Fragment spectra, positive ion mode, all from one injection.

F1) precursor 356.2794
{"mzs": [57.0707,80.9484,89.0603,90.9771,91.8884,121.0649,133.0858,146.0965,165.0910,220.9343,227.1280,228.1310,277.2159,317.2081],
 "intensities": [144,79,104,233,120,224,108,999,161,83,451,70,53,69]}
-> Composition C20H38NO4+; not identified further. (p = 0.96). Retention time: 5.6 min.
Fragment ions: 227.1280 C12H19O4+ (C8H19N lost); 165.0910 C10H13O2+ (C10H25NO2 lost); 146.0965 C10H12N+; 121.0649 C8H9O+; 57.0707 C4H9+

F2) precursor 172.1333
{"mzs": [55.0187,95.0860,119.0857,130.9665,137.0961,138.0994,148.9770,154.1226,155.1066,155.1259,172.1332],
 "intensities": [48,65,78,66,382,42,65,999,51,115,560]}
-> [M+H]+ of gabapentin (C9H17NO2); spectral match. NCC1(CC(=O)O)CCCCC1. Retention time: 1.2 min.
Fragment ions: 172.1332 C9H18NO2+ precursor; 155.1066 C9H15O2+ (NH3 lost); 154.1226 C9H16NO+ (H2O lost); 137.0961 C9H13O+ (H2O + NH3 lost); 119.0857 C9H11+ (2 H2O + NH3 lost); 95.0860 C7H11+ (C2H7NO2 lost); 55.0187 C3H3O+ (C6H15NO lost)

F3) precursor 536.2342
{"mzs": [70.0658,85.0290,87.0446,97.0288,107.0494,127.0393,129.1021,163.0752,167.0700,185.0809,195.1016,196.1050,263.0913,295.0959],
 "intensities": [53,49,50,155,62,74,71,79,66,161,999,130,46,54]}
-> Likely formula C23H34O13 ([M+NH4]+, ion C23H38NO13+). (p = 0.94). Retention time: 2.7 min.
Fragment ions: 263.0913 C14H15O5+; 195.1016 C11H15O3+; 185.0809 C9H13O4+; 167.0700 C9H11O3+; 163.0752 C10H11O2+; 127.0393 C6H7O3+; 107.0494 C7H7O+; 97.0288 C5H5O2+; 87.0446 C4H7O2+; 85.0290 C4H5O2+

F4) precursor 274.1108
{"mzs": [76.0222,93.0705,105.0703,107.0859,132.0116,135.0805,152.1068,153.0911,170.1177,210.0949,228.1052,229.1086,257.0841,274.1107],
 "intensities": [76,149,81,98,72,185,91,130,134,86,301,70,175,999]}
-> Composition C12H20NO4S+; not identified further. (p = 0.99). Retention time: 2.1 min.
Fragment ions: 274.1107 C12H20NO4S+ precursor; 257.0841 C12H17O4S+ (NH3 lost); 228.1052 C11H18NO2S+ (CH2O2 lost); 210.0949 C11H16NOS+ (CH2O2 + H2O lost); 170.1177 C9H16NO2+ (C3H4O2S lost); 153.0911 C9H13O2+ (C3H7NO2S lost); 152.1068 C9H14NO+ (C3H6O3S lost); 135.0805 C9H11O+ (C3H9NO3S lost); 132.0116 C4H6NO2S+ (C8H14O2 lost); 107.0859 C8H11+ (C4H9NO4S lost); 105.0703 C8H9+ (C4H11NO4S lost); 93.0705 C7H9+ (C5H11NO4S lost); 76.0222 C2H6NS+ (C10H14O4 lost)

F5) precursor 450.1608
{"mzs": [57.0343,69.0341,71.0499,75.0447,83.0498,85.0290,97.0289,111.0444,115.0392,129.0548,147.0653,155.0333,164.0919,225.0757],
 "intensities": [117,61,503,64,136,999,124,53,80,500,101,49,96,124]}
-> Likely formula C18H24O12 ([M+NH4]+, ion C18H28NO12+). (p = 0.99). Retention time: 2.2 min.
Fragment ions: 225.0757 C11H13O5+; 164.0919 C6H14NO4+; 147.0653 C6H11O4+; 129.0548 C6H9O3+; 115.0392 C5H7O3+; 111.0444 C6H7O2+; 97.0289 C5H5O2+; 85.0290 C4H5O2+; 83.0498 C5H7O+; 75.0447 C3H7O2+; 71.0499 C4H7O+; 69.0341 C4H5O+; 57.0343 C3H5O+

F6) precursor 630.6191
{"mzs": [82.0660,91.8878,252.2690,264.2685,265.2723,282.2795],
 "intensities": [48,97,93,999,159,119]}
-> Level 3: Cer 18:1;O2/24:1 | C42H81NO3 | [M+H-H2O]+. Retention time: 7.9 min.
Fragment ions: 282.2795 C18H36NO+; 264.2685 C18H34N+; 252.2690 C17H34N+; 82.0660 C5H8N+

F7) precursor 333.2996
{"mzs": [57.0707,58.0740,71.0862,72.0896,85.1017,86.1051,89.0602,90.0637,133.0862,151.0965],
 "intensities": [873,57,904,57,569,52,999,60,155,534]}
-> Composition C19H41O4+; not identified further. (p = 1.00). Retention time: 6.1 min.
Fragment ions: 151.0965 C6H15O4+ (C13H26 lost); 85.1017 C6H13+; 71.0862 C5H11+; 57.0707 C4H9+

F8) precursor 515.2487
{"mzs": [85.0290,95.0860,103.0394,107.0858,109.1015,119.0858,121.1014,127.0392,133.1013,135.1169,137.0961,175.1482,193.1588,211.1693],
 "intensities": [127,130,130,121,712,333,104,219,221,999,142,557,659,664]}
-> Composition C25H39O11+; not identified further. (p = 0.99). Retention time: 3.2 min.
Fragment ions: 211.1693 C13H23O2+; 193.1588 C13H21O+; 175.1482 C13H19+; 137.0961 C9H13O+; 135.1169 C10H15+; 133.1013 C10H13+; 127.0392 C6H7O3+; 121.1014 C9H13+; 119.0858 C9H11+; 109.1015 C8H13+; 107.0858 C8H11+; 103.0394 C4H7O3+; 95.0860 C7H11+; 85.0290 C4H5O2+

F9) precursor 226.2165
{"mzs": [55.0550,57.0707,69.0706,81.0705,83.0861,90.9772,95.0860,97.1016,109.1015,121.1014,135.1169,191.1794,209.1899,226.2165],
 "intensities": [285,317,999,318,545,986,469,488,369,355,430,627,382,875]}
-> Composition C14H28NO+; not identified further. (p = 1.00). Retention time: 5.4 min.
Fragment ions: 226.2165 C14H28NO+ precursor; 209.1899 C14H25O+ (NH3 lost); 191.1794 C14H23+ (H2O + NH3 lost); 121.1014 C9H13+ (C5H15NO lost); 109.1015 C8H13+ (C6H15NO lost); 97.1016 C7H13+ (C7H15NO lost); 95.0860 C7H11+ (C7H17NO lost); 83.0861 C6H11+ (C8H17NO lost); 81.0705 C6H9+ (C8H19NO lost); 69.0706 C5H9+ (C9H19NO lost); 57.0707 C4H9+ (C10H19NO lost); 55.0550 C4H7+ (C10H21NO lost)

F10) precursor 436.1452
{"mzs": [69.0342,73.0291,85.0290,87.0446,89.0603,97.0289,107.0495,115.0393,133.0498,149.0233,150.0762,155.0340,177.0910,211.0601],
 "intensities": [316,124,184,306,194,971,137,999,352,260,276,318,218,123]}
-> Composition C17H26NO12+; not identified further. (p = 0.99). Retention time: 2.0 min.
Fragment ions: 211.0601 C10H11O5+; 177.0910 C11H13O2+; 155.0340 C7H7O4+; 150.0762 C5H12NO4+; 149.0233 C8H5O3+; 133.0498 C5H9O4+; 115.0393 C5H7O3+; 107.0495 C7H7O+; 97.0289 C5H5O2+; 89.0603 C4H9O2+; 87.0446 C4H7O2+; 85.0290 C4H5O2+; 73.0291 C3H5O2+; 69.0342 C4H5O+

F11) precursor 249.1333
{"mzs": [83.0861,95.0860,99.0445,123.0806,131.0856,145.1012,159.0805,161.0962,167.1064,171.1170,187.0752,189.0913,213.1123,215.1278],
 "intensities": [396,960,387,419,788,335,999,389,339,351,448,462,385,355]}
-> Best ion formula, uncertain: C11H21O6+. (p = 0.53). Retention time: 2.6 min.
Fragment ions: 213.1123 C11H17O4+ (2 H2O lost); 167.1064 C10H15O2+ (CH6O4 lost); 159.0805 C11H11O+ (H10O5 lost); 131.0856 C10H11+ (CH10O6 lost); 123.0806 C8H11O+ (C3H10O5 lost); 99.0445 C5H7O2+ (C6H14O4 lost); 95.0860 C7H11+ (C4H10O6 lost); 83.0861 C6H11+ (C5H10O6 lost)

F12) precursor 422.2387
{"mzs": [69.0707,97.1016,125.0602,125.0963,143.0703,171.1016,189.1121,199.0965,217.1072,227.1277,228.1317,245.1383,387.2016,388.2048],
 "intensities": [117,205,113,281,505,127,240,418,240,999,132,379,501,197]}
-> Best ion formula, uncertain: C19H36NO9+. Retention time: 3.7 min.
Fragment ions: 387.2016 C19H31O8+ (H2O + NH3 lost); 245.1383 C12H21O5+ (C7H15NO4 lost); 227.1277 C12H19O4+ (C7H17NO5 lost); 217.1072 C10H17O5+; 199.0965 C10H15O4+; 189.1121 C9H17O4+; 171.1016 C9H15O3+; 143.0703 C7H11O3+; 125.0963 C8H13O+; 125.0602 C7H9O2+; 97.1016 C7H13+; 69.0707 C5H9+

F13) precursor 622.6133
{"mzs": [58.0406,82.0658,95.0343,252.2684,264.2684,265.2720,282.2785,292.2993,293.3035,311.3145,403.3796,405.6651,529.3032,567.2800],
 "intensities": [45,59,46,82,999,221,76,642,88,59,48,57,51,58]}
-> Fragments are those of a ceramide. Mass fits Cer 40:1;O2, C40H79NO3, as [M+H]+. Retention time: 8.1 min.
Fragment ions: 264.2684 C18H34N+; 252.2684 C17H34N+; 82.0658 C5H8N+

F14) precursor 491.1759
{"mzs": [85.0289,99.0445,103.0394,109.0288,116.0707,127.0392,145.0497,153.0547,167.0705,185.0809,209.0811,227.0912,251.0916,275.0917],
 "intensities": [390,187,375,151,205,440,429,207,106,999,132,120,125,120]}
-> Likely formula C21H30O13 ([M+H]+, ion C21H31O13+). Likely class: Saccharolipids. (p = 0.99). Retention time: 2.7 min.
Structure candidates for C21H30O13 [M+H]+, most likely first: COc1cc(OC2OC(COC(=O)CC(C)(O)CC(=O)O)C(O)C(O)C2O)cc(OC)c1OC (in silico) 0.21; not listed 0.79
Fragment ions: 251.0916 C13H15O5+; 227.0912 C11H15O5+; 209.0811 C11H13O4+; 185.0809 C9H13O4+; 167.0705 C9H11O3+; 153.0547 C8H9O3+; 145.0497 C6H9O4+; 127.0392 C6H7O3+; 109.0288 C6H5O2+; 103.0394 C4H7O3+; 99.0445 C5H7O2+; 85.0289 C4H5O2+

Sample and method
Species: Homo sapiens
Instrument: Q Exactive
Study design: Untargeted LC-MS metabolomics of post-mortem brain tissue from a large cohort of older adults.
Sample metadata: material: brain tissue
Title: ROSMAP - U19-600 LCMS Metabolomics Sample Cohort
Keywords: brain
Repository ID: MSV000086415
